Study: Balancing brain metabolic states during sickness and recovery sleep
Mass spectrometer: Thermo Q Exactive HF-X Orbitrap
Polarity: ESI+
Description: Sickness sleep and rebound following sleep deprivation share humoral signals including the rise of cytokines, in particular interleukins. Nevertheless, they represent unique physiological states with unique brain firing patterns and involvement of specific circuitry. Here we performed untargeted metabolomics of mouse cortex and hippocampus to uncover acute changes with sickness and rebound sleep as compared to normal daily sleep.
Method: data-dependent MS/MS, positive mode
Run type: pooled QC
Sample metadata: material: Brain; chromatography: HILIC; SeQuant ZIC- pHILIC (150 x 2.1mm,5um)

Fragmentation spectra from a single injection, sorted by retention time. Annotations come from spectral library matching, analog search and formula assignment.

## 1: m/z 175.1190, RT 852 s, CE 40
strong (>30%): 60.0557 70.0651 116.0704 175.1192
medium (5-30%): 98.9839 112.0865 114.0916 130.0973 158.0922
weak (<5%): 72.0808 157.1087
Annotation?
[M+H]+ of Arginine (C6H14N4O2); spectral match. N=C(N)NCCCC(N)C(=O)O. Belongs to Carboxylic acids and derivatives.
Peak formulas, by exact mass: m/z 175.1192 C6H15N4O2+ (precursor) | m/z 158.0922 C6H12N3O2+ (loss of NH3) | m/z 157.1087 C6H13N4O+ (loss of H2O) | m/z 130.0973 C5H12N3O+ (loss of CH3NO) | m/z 116.0704 C5H10NO2+ from *CCCC(N)C(=O)O | m/z 112.0865 C5H10N3+ (loss of CH5NO2) | m/z 72.0808 C4H10N+ | m/z 70.0651 C4H8N+

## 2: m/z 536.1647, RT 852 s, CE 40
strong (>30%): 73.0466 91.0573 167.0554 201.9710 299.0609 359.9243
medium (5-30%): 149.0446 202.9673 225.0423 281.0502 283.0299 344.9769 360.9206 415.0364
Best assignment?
Not annotated.

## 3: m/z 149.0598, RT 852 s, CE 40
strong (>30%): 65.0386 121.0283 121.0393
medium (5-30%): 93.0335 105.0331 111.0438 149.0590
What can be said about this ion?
The ion is C9H9O2+. Confidence 1.00.
Structure candidates for C9H10O3 [M+H-H2O]+, most likely first: 0.20 Ethyl salicylate, CCOC(=O)c1ccccc1O | 0.03 2-Ethoxybenzoic acid, CCOc1ccccc1C(=O)O | 0.77 other
Peak formulas, by exact mass: m/z 149.0590 C9H9O2+ (precursor) | m/z 121.0283 C7H5O2+ (loss of C2H4) | m/z 111.0438 C6H7O2+ (loss of C3H2) | m/z 105.0331 C7H5O+ (loss of C2H4O) | m/z 93.0335 C6H5O+ (loss of C3H4O) | m/z 65.0386 C5H5+ (loss of C4H4O2)

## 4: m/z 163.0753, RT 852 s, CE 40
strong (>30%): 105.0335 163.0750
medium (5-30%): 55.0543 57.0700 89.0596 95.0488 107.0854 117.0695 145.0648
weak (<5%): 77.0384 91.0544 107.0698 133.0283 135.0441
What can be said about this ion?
The ion is C10H11O2+. Confidence 1.00.
Structure candidates for C10H10O2 [M+H]+, most likely first: 0.18 Benzoylacetone, CC(=O)CC(=O)c1ccccc1 | 0.82 other
Peak formulas, by exact mass: m/z 163.0750 C10H11O2+ (precursor) | m/z 145.0648 C10H9O+ (loss of H2O) | m/z 135.0441 C8H7O2+ (loss of C2H4) | m/z 133.0283 C8H5O2+ (loss of C2H6) | m/z 117.0695 C9H9+ (loss of CH2O2) | m/z 107.0854 C8H11+ (loss of C2O2) | m/z 105.0335 C7H5O+ (loss of C3H6O) | m/z 95.0488 C6H7O+ (loss of C4H4O) | m/z 77.0384 C6H5+ (loss of C4H6O2) | m/z 55.0543 C4H7+

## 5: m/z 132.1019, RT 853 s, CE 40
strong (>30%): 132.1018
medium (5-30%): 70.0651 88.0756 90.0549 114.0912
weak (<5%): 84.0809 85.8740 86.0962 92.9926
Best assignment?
[M+H]+ of C6H13NO2. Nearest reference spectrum 4-(2-Hydroxyethyl)morpholine, OCCN1CCOCC1; the fit is partial, so an isomer is as likely.
Peak formulas, by exact mass: m/z 132.1018 C6H14NO2+ (precursor) | m/z 114.0912 C6H12NO+ (loss of H2O) | m/z 88.0756 C4H10NO+ (loss of C2H4O) | m/z 86.0962 C5H12N+ (loss of CH2O2) | m/z 84.0809 C5H10N+ (loss of CH4O2) | m/z 70.0651 C4H8N+ (loss of C2H6O2)

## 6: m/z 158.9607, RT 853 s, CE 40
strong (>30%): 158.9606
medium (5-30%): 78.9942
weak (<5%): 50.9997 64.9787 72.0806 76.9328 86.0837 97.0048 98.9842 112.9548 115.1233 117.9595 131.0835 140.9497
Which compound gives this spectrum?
The ion is CH5O5P2+. This ion alone may not settle the call. Confidence 0.97.
Peak formulas, by exact mass: m/z 158.9606 CH5O5P2+ (precursor) | m/z 140.9497 CH3O4P2+ (loss of H2O) | m/z 112.9548 H3O3P2+ (loss of CH2O2)

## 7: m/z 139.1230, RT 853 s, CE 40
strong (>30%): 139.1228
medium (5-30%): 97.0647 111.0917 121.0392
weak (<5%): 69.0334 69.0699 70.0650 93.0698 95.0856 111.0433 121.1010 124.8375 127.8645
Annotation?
The ion is C8H15N2+. Confidence 0.99.
Peak formulas, by exact mass: m/z 139.1228 C8H15N2+ (precursor) | m/z 111.0917 C6H11N2+ (loss of C2H4) | m/z 95.0856 C7H11+ (loss of CH4N2) | m/z 93.0698 C7H9+ (loss of CH6N2) | m/z 70.0650 C4H8N+ (loss of C4H7N) | m/z 69.0699 C5H9+ (loss of C3H6N2)

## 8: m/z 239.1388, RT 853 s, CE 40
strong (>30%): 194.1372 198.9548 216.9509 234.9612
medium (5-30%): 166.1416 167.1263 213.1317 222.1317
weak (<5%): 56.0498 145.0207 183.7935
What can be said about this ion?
No annotation.

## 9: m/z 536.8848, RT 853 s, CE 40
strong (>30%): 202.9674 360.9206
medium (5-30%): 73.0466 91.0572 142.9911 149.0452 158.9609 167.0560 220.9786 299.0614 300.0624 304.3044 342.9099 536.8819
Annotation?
No annotation.

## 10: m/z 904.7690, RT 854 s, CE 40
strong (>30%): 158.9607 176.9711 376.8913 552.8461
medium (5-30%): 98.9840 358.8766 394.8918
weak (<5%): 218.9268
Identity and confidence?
Unassigned.

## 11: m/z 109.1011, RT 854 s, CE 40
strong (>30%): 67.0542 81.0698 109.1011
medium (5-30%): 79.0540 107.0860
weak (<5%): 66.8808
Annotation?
The ion is C8H13+. Confidence 1.00.
Peak formulas, by exact mass: m/z 109.1011 C8H13+ (precursor) | m/z 81.0698 C6H9+ (loss of C2H4) | m/z 79.0540 C6H7+ (loss of C2H6) | m/z 67.0542 C5H7+ (loss of C3H6)

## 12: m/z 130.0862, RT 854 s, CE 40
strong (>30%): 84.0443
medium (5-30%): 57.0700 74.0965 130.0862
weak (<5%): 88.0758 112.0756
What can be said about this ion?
Ion C6H12NO2+, likely [M+H]+ of C6H11NO2; structure open. Class: Carboxylic acids and derivatives. Confidence 0.90.
Structure candidates for C6H11NO2 [M+H]+, most likely first: 0.32 Pipecolic acid, O=C(O)C1CCCCN1 | 0.68 other
Peak formulas, by exact mass: m/z 130.0862 C6H12NO2+ (precursor) | m/z 84.0443 C4H6NO+ (loss of C2H6O) | m/z 74.0965 C4H12N+ (loss of C2O2) | m/z 57.0700 C4H9+ (loss of C2H3NO2)

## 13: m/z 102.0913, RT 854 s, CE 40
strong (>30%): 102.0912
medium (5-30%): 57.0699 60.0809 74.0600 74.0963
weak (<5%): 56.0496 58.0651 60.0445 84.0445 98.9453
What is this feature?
The ion is C5H12NO+. Class: Carboxylic acids and derivatives. Confidence 1.00.
Peak formulas, by exact mass: m/z 102.0912 C5H12NO+ (precursor) | m/z 74.0963 C4H12N+ (loss of CO) | m/z 74.0600 C3H8NO+ (loss of C2H4) | m/z 60.0809 C3H10N+ (loss of C2H2O) | m/z 60.0445 C2H6NO+ (loss of C3H6) | m/z 58.0651 C3H8N+ (loss of C2H4O) | m/z 57.0699 C4H9+ (loss of CH3NO) | m/z 56.0496 C3H6N+ (loss of C2H6O)

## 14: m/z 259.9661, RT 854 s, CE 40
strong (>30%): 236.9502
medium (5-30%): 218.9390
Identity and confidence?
Unassigned.

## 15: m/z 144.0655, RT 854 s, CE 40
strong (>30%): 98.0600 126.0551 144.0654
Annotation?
The ion is C6H10NO3+. This ion alone may not settle the call. Confidence 0.97.
Peak formulas, by exact mass: m/z 144.0654 C6H10NO3+ (precursor) | m/z 126.0551 C6H8NO2+ (loss of H2O) | m/z 98.0600 C5H8NO+ (loss of CH2O2)

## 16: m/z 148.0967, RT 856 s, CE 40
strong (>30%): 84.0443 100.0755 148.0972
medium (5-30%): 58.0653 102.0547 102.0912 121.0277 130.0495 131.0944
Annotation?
The ion is C6H14NO3+. Class: Carboxylic acids and derivatives. Confidence 1.00.
Peak formulas, by exact mass: m/z 148.0972 C6H14NO3+ (precursor) | m/z 102.0912 C5H12NO+ (loss of CH2O2) | m/z 102.0547 C4H8NO2+ (loss of C2H6O) | m/z 100.0755 C5H10NO+ (loss of CH4O2) | m/z 84.0443 C4H6NO+ (loss of C2H8O2) | m/z 58.0653 C3H8N+ (loss of C3H6O3)

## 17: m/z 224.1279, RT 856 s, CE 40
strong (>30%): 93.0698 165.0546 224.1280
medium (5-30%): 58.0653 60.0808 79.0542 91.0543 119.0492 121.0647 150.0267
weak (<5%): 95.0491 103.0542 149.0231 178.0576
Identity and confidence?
The ion is C12H18NO3+. Confidence 1.00.
Structure candidates for C12H18NO3 [M]+, most likely first: 0.10 tyrosine betaine, C[N+](C)(C)C(Cc1ccc(O)cc1)C(=O)O | 0.05 C[N+](C)(C)CC(OC(=O)O)c1ccccc1 (in silico) | 0.85 other
Peak formulas, by exact mass: m/z 224.1280 C12H18NO3+ (precursor) | m/z 165.0546 C9H9O3+ (loss of C3H9N) | m/z 121.0647 C8H9O+ | m/z 119.0492 C8H7O+ | m/z 103.0542 C8H7+ | m/z 95.0491 C6H7O+ | m/z 93.0698 C7H9+ | m/z 91.0543 C7H7+ | m/z 79.0542 C6H7+ | m/z 60.0808 C3H10N+ | m/z 58.0653 C3H8N+

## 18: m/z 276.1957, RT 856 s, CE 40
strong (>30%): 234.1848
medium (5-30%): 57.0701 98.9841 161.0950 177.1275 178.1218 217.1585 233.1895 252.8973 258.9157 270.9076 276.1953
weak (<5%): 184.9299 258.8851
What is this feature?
The ion is C17H26NO2+. Confidence 0.94.
Peak formulas, by exact mass: m/z 276.1953 C17H26NO2+ (precursor) | m/z 234.1848 C15H24NO+ (loss of C2H2O) | m/z 233.1895 C16H25O+ (loss of HNCO) | m/z 217.1585 C15H21O+ (loss of C2H5NO) | m/z 178.1218 C11H16NO+ (loss of C6H10O) | m/z 177.1275 C12H17O+ (loss of C5H9NO) | m/z 161.0950 C11H13O+ | m/z 57.0701 C4H9+

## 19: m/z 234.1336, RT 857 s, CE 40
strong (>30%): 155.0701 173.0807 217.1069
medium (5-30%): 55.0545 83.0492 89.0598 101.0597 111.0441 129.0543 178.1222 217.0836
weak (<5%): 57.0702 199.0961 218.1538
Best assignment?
The ion is C10H20NO5+. Confidence 1.00.
Peak formulas, by exact mass: m/z 217.1069 C10H17O5+ (loss of NH3) | m/z 199.0961 C10H15O4+ (loss of H2O + NH3) | m/z 173.0807 C8H13O4+ (loss of C2H7NO) | m/z 155.0701 C8H11O3+ (loss of C2H9NO2) | m/z 129.0543 C6H9O3+ | m/z 111.0441 C6H7O2+ | m/z 101.0597 C5H9O2+ | m/z 89.0598 C4H9O2+ | m/z 83.0492 C5H7O+ | m/z 55.0545 C4H7+

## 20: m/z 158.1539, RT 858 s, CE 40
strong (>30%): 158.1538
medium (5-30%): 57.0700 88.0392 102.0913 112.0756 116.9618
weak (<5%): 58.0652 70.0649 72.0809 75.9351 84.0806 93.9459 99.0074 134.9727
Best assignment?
The ion is C9H20NO+. Confidence 0.96.
Peak formulas, by exact mass: m/z 158.1538 C9H20NO+ (precursor) | m/z 102.0913 C5H12NO+ (loss of C4H8) | m/z 84.0806 C5H10N+ (loss of C4H10O) | m/z 72.0809 C4H10N+ (loss of C5H10O) | m/z 70.0649 C4H8N+ (loss of C5H12O) | m/z 58.0652 C3H8N+ | m/z 57.0700 C4H9+
